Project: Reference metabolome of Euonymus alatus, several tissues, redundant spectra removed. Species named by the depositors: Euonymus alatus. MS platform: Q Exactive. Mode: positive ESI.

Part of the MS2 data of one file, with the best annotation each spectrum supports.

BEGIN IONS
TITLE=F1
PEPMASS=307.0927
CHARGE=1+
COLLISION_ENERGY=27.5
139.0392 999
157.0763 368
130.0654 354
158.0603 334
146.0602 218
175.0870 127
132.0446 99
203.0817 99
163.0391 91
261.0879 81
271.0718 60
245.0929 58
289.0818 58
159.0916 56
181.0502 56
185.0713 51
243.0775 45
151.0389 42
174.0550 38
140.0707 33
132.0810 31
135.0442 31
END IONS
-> Fragment formulas: 157.0763 C10H9N2+, 139.0392 C7H7O3+. C14H15N2O6+; most likely C14H14N2O6 as [M+H]+. No structure assigned. Confidence 0.90.
Chance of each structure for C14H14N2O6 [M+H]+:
  O=C(O)C(CC(O)(Cc1c[nH]c2ccccc12)C(=O)O)=NO, p=0.06
  O=C(O)CC(NC(=O)Cc1c[nH]c2ccc(O)cc12)C(=O)O (in silico), p=0.04
  other, p=0.90

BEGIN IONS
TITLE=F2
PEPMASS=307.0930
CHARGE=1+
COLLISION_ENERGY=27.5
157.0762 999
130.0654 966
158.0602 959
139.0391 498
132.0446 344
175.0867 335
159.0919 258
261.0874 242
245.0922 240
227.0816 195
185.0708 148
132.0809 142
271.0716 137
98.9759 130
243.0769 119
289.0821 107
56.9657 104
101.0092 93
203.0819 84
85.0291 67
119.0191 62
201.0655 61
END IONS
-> Assigned ions: 158.0602 C10H8NO+, 157.0762 C10H9N2+, 130.0654 C9H8N+. C14H15N2O6+; most likely C14H14N2O6 as [M+H]+. No structure assigned. Confidence 0.93.

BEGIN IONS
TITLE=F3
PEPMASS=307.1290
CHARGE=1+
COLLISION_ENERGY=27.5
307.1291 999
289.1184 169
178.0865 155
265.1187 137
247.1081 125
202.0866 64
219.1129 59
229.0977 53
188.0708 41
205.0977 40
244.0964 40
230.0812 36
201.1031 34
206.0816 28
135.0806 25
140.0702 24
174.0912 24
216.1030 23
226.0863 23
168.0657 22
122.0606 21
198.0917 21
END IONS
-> Assigned ions: 289.1184 C15H17N2O4+, 265.1187 C13H17N2O4+, 247.1081 C13H15N2O3+, 178.0865 C10H12NO2+. Ion formula C15H19N2O5+; adduct and structure open. Confidence 0.98.

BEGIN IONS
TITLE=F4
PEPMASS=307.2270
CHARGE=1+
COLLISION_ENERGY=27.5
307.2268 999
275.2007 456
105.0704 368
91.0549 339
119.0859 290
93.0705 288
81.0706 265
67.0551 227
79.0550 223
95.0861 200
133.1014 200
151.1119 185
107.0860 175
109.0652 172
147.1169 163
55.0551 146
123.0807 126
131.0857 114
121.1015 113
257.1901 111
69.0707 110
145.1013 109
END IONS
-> Ion formula C19H31O3+; adduct and structure open. Confidence 1.00.
Chance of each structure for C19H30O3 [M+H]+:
  CCC=CCC1C(=O)C=CC1CCCCCCCC(=O)OC, p=0.10
  other, p=0.90

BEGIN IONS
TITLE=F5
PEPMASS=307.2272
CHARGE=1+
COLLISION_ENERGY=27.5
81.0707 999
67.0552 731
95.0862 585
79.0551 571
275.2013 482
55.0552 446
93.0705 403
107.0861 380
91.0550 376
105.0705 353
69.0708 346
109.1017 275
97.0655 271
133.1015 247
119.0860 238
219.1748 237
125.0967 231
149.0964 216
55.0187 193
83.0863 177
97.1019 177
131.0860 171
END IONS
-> Fragments: 81.0707 C6H9+, 67.0552 C5H7+. Ion formula C19H31O3+; adduct and structure open. Confidence 1.00.
Chance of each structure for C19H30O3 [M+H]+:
  CCC=CCC1C(=O)C=CC1CCCCCCCC(=O)OC, p=0.10
  other, p=0.90

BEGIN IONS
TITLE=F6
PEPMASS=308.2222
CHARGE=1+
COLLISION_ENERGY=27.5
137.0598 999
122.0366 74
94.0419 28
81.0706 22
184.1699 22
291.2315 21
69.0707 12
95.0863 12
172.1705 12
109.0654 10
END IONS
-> Main product ions: 184.1699 C11H22NO+, 137.0598 C8H9O2+, 81.0706 C6H9+. Level 2: Dihydrocapsaicin | C18H29NO3 | [M+H]+ | COc1cc(CNC(=O)CCCCCCC(C)C)ccc1O The spectrum does not separate it from n-vanillyldecanamide (CCCCCCCCCC(=O)NCc1ccc(O)c(OC)c1). (Phenols)

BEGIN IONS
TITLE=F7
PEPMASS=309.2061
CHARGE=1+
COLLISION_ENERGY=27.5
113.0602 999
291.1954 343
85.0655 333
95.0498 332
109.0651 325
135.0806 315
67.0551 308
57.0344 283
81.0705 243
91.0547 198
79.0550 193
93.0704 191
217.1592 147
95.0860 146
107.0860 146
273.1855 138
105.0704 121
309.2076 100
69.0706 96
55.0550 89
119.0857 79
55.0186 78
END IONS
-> Main product ions: 291.1954 C18H27O3+, 135.0806 C9H11O+, 113.0602 C6H9O2+, 109.0651 C7H9O+, 95.0498 C6H7O+, 85.0655 C5H9O+. Ion formula C18H29O4+; adduct and structure open. Confidence 0.97.

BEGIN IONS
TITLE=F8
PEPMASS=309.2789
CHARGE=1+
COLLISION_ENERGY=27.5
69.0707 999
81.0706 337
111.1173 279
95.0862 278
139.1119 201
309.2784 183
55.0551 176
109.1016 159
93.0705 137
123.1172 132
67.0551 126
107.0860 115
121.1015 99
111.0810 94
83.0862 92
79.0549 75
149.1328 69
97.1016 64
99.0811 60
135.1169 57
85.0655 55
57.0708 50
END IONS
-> Assigned ions: 139.1119 C9H15O+, 111.1173 C8H15+, 95.0862 C7H11+, 81.0706 C6H9+, 69.0707 C5H9+, 55.0551 C4H7+. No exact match. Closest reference: FA 18:1 ([M+H-H2O]+ 265.2526), shifted by +44.0262 (+C2H4O). Ion formula C20H37O2+. Treat the relationship as a lead only.
